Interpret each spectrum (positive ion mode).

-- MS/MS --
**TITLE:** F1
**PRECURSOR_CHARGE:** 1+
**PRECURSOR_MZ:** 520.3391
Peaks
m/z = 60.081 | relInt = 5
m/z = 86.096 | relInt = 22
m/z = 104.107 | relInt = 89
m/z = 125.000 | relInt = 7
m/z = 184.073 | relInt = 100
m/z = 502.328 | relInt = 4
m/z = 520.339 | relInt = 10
Level 3: LPC 18:2 | C26H50NO7P | [M+H]+. Double-bond position and branching are not determined. Observed at 6.1 min.
Annotated peaks: m/z 520.339 precursor | m/z 184.073 C5H15NO4P+ | m/z 125.000 C2H6O4P+ | m/z 104.107 C5H14NO+ | m/z 86.096 C5H12N+ | m/z 60.081 C3H10N+

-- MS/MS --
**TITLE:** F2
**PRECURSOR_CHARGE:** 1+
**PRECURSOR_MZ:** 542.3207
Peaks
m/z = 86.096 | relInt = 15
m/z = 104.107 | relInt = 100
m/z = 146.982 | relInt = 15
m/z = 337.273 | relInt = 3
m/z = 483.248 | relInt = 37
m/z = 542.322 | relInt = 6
C26H50NNaO7P+; most likely C26H50NO7P as [M+Na]+. No structure assigned. Class: Glycerophospholipids. (p = 0.99). Observed at 6.1 min.
Annotated peaks: m/z 542.322 precursor | m/z 483.248 C23H41NaO7P+ loss of C3H9N | m/z 146.982 C2H5NaO4P+ | m/z 104.107 C5H14NO+ | m/z 86.096 C5H12N+

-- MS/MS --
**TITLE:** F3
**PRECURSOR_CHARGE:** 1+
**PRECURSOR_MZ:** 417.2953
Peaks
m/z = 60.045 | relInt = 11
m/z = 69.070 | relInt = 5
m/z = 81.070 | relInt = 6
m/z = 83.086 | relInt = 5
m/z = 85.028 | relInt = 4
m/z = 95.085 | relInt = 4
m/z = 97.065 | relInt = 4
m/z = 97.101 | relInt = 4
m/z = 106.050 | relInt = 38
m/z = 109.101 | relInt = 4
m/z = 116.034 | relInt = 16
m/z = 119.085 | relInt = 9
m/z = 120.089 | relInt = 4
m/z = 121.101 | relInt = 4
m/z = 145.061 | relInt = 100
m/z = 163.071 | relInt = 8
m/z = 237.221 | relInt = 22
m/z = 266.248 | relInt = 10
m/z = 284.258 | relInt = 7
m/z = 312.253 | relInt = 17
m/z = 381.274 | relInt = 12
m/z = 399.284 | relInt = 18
C21H41N2O6+; most likely C21H40N2O6 as [M+H]+. No structure assigned. Class: Carboxylic acids and derivatives. (p = 0.98). Observed at 6.1 min.
Annotated peaks: m/z 399.284 C21H39N2O5+ loss of H2O | m/z 381.274 C21H37N2O4+ loss of 2 H2O | m/z 312.253 C18H34NO3+ | m/z 284.258 C17H34NO2+ | m/z 266.248 C17H32NO+ | m/z 237.221 C16H29O+ | m/z 163.071 C5H11N2O4+ | m/z 145.061 C5H9N2O3+ | m/z 119.085 C9H11+ | m/z 116.034 C4H6NO3+ | m/z 106.050 C3H8NO3+ | m/z 95.085 C7H11+ | m/z 83.086 C6H11+ | m/z 81.070 C6H9+ | m/z 69.070 C5H9+ | m/z 60.045 C2H6NO+
Chance of each structure for C21H40N2O6 [M+H]+: CCCCCCCCCCCCCC(O)CC(=O)NCC(=O)NC(CO)C(=O)O (in silico), p=0.15 | CC(C)CCCCCCCCCCC(O)CC(=O)NCC(=O)NC(CO)C(=O)O (in silico), p=0.06 | other, p=0.79

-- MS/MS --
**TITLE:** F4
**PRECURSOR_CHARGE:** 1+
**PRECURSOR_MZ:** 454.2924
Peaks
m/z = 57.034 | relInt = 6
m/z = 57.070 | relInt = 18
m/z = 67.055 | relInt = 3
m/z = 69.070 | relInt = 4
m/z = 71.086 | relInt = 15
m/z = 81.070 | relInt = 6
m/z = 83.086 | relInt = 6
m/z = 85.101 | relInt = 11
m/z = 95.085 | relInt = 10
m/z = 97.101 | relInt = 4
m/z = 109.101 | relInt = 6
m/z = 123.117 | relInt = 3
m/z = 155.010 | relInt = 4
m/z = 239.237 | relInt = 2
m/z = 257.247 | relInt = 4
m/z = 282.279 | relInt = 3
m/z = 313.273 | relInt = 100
Lipid: LPE 16:0 (C21H44NO7P, [M+H]+). Observed at 6.1 min.
Annotated peaks: m/z 313.273 C19H37O3+ | m/z 257.247 C16H33O2+ | m/z 155.010 C3H8O5P+ | m/z 109.101 C8H13+ | m/z 97.101 C7H13+ | m/z 95.085 C7H11+ | m/z 85.101 C6H13+ | m/z 83.086 C6H11+ | m/z 81.070 C6H9+ | m/z 71.086 C5H11+ | m/z 69.070 C5H9+ | m/z 57.070 C4H9+ | m/z 57.034 C3H5O+

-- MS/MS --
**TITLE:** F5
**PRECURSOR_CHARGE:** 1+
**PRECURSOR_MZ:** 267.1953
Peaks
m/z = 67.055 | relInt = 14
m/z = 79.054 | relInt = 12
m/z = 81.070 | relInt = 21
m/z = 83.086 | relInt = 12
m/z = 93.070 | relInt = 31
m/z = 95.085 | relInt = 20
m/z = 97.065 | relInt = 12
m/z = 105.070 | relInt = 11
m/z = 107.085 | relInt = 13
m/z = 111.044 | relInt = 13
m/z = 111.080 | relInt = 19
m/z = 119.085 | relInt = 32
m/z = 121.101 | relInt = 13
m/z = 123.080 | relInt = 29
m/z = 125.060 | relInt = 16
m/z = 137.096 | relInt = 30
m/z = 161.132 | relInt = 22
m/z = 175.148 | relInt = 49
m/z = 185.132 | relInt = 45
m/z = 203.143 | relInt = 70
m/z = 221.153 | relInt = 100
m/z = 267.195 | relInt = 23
The ion is C16H27O3+. (p = 0.99). Observed at 6.1 min.
Annotated peaks: m/z 267.195 precursor | m/z 221.153 C14H21O2+ loss of C2H6O | m/z 203.143 C14H19O+ loss of C2H8O2 | m/z 185.132 C14H17+ loss of C2H10O3 | m/z 175.148 C13H19+ loss of C3H8O3 | m/z 161.132 C12H17+ | m/z 137.096 C9H13O+ | m/z 125.060 C7H9O2+ | m/z 123.080 C8H11O+ | m/z 119.085 C9H11+ | m/z 111.080 C7H11O+ | m/z 111.044 C6H7O2+ | m/z 107.085 C8H11+ | m/z 105.070 C8H9+ | m/z 97.065 C6H9O+ | m/z 95.085 C7H11+ | m/z 93.070 C7H9+ | m/z 83.086 C6H11+ | m/z 81.070 C6H9+ | m/z 79.054 C6H7+ | m/z 67.055 C5H7+

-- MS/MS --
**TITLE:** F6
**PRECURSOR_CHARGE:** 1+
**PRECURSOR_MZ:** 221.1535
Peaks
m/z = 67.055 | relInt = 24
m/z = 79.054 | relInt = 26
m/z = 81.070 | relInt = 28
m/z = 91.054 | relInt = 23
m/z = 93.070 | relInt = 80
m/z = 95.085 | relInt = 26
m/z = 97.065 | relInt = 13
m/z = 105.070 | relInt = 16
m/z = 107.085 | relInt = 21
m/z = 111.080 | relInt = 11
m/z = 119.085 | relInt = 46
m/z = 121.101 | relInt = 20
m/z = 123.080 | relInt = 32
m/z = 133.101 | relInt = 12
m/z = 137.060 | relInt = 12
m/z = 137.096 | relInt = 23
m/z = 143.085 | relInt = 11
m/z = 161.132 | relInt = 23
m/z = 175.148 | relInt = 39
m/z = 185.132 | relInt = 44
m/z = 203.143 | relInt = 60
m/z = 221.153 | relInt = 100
The ion is C14H21O2+. (p = 0.99) Co-elutes with F5, which gives this ion as a fragment: possibly formed in the source. Observed at 6.1 min.
Annotated peaks: m/z 221.153 precursor | m/z 203.143 C14H19O+ loss of H2O | m/z 185.132 C14H17+ loss of 2 H2O | m/z 175.148 C13H19+ loss of CH2O2 | m/z 161.132 C12H17+ loss of C2H4O2 | m/z 143.085 C11H11+ loss of C3H10O2 | m/z 137.096 C9H13O+ loss of C5H8O | m/z 137.060 C8H9O2+ loss of C6H12 | m/z 133.101 C10H13+ loss of C4H8O2 | m/z 123.080 C8H11O+ loss of C6H10O | m/z 119.085 C9H11+ | m/z 111.080 C7H11O+ | m/z 107.085 C8H11+ | m/z 105.070 C8H9+ | m/z 97.065 C6H9O+ | m/z 95.085 C7H11+ | m/z 93.070 C7H9+ | m/z 91.054 C7H7+ | m/z 81.070 C6H9+ | m/z 79.054 C6H7+ | m/z 67.055 C5H7+

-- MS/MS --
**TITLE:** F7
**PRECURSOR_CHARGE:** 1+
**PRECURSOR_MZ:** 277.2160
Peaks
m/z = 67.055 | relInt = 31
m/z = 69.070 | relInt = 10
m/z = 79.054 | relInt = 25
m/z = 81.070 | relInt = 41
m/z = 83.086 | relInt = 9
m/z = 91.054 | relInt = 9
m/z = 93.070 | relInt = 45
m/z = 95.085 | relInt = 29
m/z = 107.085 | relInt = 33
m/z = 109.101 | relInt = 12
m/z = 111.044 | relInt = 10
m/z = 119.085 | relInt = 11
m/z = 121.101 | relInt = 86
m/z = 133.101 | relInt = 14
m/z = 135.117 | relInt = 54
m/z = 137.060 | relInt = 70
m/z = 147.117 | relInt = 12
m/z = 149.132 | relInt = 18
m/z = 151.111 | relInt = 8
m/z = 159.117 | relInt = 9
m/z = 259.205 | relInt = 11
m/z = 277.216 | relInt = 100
The ion is C18H29O2+. Class: Fatty Acyls. (p = 1.00). Observed at 6.1 min.
Annotated peaks: m/z 277.216 precursor | m/z 259.205 C18H27O+ loss of H2O | m/z 159.117 C12H15+ | m/z 151.111 C10H15O+ | m/z 149.132 C11H17+ | m/z 147.117 C11H15+ | m/z 137.060 C8H9O2+ | m/z 135.117 C10H15+ | m/z 133.101 C10H13+ | m/z 119.085 C9H11+ | m/z 111.044 C6H7O2+ | m/z 109.101 C8H13+ | m/z 107.085 C8H11+ | m/z 95.085 C7H11+ | m/z 93.070 C7H9+ | m/z 91.054 C7H7+ | m/z 83.086 C6H11+ | m/z 81.070 C6H9+ | m/z 79.054 C6H7+ | m/z 69.070 C5H9+ | m/z 67.055 C5H7+

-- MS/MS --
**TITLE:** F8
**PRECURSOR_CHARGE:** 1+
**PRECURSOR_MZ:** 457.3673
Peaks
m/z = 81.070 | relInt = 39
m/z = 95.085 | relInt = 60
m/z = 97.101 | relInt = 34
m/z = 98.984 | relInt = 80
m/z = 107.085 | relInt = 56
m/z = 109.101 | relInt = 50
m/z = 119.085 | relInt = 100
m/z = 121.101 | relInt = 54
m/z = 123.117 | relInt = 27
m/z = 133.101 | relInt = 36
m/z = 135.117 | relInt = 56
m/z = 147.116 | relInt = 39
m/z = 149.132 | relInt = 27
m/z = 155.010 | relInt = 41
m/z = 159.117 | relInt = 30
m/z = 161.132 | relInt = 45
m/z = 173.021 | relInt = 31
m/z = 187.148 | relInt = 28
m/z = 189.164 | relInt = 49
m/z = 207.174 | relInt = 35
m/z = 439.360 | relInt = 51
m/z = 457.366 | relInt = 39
The ion is C30H49O3+. (p = 1.00). Observed at 6.2 min.
Annotated peaks: m/z 457.366 precursor | m/z 207.174 C14H23O+ | m/z 189.164 C14H21+ | m/z 187.148 C14H19+ | m/z 161.132 C12H17+ | m/z 159.117 C12H15+ | m/z 149.132 C11H17+ | m/z 147.116 C11H15+ | m/z 135.117 C10H15+ | m/z 133.101 C10H13+ | m/z 123.117 C9H15+ | m/z 119.085 C9H11+ | m/z 109.101 C8H13+ | m/z 107.085 C8H11+ | m/z 97.101 C7H13+ | m/z 95.085 C7H11+ | m/z 81.070 C6H9+
Chance of each structure for C30H48O3 [M+H]+: Katonic acid, CC1(C(=O)O)CCC2(C)CCC3(C)C(=CCC4C5(C)CCC(O)C(C)(C)C5CCC43C)C2C1, p=0.09 | Glycyrrhetol, CC1(CO)CCC2(C)CCC3(C)C(=CC(=O)C4C5(C)CCC(O)C(C)(C)C5CCC43C)C2C1, p=0.05 | other, p=0.86

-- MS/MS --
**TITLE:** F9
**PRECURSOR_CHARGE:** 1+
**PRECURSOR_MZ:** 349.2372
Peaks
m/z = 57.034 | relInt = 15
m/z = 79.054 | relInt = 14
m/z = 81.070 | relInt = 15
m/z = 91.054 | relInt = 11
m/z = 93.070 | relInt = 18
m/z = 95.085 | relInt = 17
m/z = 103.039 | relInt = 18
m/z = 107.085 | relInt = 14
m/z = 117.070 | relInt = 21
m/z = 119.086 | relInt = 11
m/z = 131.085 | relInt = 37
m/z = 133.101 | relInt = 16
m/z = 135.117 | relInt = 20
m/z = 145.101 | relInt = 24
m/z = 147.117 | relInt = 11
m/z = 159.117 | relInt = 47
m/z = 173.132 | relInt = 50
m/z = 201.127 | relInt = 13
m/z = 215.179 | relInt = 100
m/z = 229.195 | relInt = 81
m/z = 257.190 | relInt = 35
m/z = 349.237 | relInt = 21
The ion is C21H33O4+. (p = 1.00). Observed at 6.2 min.
Annotated peaks: m/z 349.237 precursor | m/z 257.190 C18H25O+ loss of C3H8O3 | m/z 229.195 C17H25+ | m/z 215.179 C16H23+ | m/z 201.127 C14H17O+ | m/z 173.132 C13H17+ | m/z 159.117 C12H15+ | m/z 147.117 C11H15+ | m/z 145.101 C11H13+ | m/z 135.117 C10H15+ | m/z 133.101 C10H13+ | m/z 131.085 C10H11+ | m/z 119.086 C9H11+ | m/z 117.070 C9H9+ | m/z 107.085 C8H11+ | m/z 103.039 C4H7O3+ | m/z 95.085 C7H11+ | m/z 93.070 C7H9+ | m/z 91.054 C7H7+ | m/z 81.070 C6H9+ | m/z 79.054 C6H7+ | m/z 57.034 C3H5O+

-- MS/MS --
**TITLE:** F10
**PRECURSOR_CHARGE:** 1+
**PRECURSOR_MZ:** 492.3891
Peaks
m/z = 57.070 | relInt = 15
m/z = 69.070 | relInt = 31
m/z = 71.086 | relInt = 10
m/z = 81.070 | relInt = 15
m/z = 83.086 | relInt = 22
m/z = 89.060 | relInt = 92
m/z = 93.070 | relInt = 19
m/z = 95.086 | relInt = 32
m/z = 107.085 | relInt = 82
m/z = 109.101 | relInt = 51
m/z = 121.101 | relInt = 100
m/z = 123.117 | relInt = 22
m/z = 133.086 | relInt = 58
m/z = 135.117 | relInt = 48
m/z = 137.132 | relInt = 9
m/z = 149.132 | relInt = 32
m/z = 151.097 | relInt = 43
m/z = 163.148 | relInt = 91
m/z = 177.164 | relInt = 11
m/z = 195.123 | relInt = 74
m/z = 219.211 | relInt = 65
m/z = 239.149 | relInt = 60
C26H54NO7+; most likely C26H50O7 as [M+NH4]+. No structure assigned. (p = 0.93). Observed at 6.2 min.
Annotated peaks: m/z 239.149 C10H23O6+ | m/z 219.211 C16H27+ | m/z 195.123 C8H19O5+ | m/z 177.164 C13H21+ | m/z 163.148 C12H19+ | m/z 151.097 C6H15O4+ | m/z 149.132 C11H17+ | m/z 137.132 C10H17+ | m/z 135.117 C10H15+ | m/z 123.117 C9H15+ | m/z 109.101 C8H13+ | m/z 107.085 C8H11+ | m/z 95.086 C7H11+ | m/z 93.070 C7H9+ | m/z 83.086 C6H11+ | m/z 81.070 C6H9+ | m/z 71.086 C5H11+ | m/z 69.070 C5H9+ | m/z 57.070 C4H9+

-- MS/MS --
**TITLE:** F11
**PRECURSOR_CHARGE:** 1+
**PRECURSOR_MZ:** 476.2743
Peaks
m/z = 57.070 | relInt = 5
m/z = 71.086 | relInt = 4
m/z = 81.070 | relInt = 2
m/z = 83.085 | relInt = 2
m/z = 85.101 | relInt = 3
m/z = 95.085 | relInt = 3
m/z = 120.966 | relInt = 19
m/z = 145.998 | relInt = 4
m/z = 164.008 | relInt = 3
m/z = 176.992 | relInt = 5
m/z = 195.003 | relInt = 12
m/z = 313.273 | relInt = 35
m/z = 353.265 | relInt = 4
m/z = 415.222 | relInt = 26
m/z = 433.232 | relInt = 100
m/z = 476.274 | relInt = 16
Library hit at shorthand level: LPE 16:0 | C21H44NO7P | [M+Na]+. (lysophosphatidylethanolamine). Observed at 6.2 min.
Annotated peaks: m/z 476.274 precursor | m/z 433.232 C19H39NaO7P+ loss of C2H5N | m/z 415.222 C19H37NaO6P+ loss of C2H7NO | m/z 353.265 C19H38NaO4+ | m/z 313.273 C19H37O3+ | m/z 195.003 C3H9NaO6P+ | m/z 176.992 C3H7NaO5P+ | m/z 164.008 C2H8NNaO4P+ | m/z 145.998 C2H6NNaO3P+ | m/z 95.085 C7H11+ | m/z 85.101 C6H13+ | m/z 83.085 C6H11+ | m/z 81.070 C6H9+ | m/z 71.086 C5H11+ | m/z 57.070 C4H9+

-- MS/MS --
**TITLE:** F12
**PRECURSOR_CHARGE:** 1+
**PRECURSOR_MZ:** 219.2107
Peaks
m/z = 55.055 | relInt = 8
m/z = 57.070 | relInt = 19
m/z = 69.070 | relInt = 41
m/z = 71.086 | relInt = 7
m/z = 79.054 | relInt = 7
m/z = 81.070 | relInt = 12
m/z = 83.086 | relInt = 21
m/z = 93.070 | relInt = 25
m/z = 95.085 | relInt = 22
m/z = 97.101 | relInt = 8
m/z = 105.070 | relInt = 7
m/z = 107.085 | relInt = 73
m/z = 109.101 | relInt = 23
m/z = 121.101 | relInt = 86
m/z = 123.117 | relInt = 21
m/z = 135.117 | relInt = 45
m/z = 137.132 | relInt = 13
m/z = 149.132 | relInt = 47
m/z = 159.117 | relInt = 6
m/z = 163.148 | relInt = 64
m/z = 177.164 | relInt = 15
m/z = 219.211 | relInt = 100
The ion is C16H27+. (p = 1.00). Observed at 6.2 min.
Annotated peaks: m/z 219.211 precursor | m/z 177.164 C13H21+ loss of C3H6 | m/z 163.148 C12H19+ loss of C4H8 | m/z 149.132 C11H17+ loss of C5H10 | m/z 137.132 C10H17+ loss of C6H10 | m/z 135.117 C10H15+ loss of C6H12 | m/z 123.117 C9H15+ loss of C7H12 | m/z 109.101 C8H13+ | m/z 107.085 C8H11+ | m/z 105.070 C8H9+ | m/z 97.101 C7H13+ | m/z 95.085 C7H11+ | m/z 93.070 C7H9+ | m/z 83.086 C6H11+ | m/z 81.070 C6H9+ | m/z 79.054 C6H7+ | m/z 71.086 C5H11+ | m/z 69.070 C5H9+ | m/z 57.070 C4H9+ | m/z 55.055 C4H7+

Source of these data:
Source given for the study: environmental samples
Mass spectrometer: Q Exactive
Run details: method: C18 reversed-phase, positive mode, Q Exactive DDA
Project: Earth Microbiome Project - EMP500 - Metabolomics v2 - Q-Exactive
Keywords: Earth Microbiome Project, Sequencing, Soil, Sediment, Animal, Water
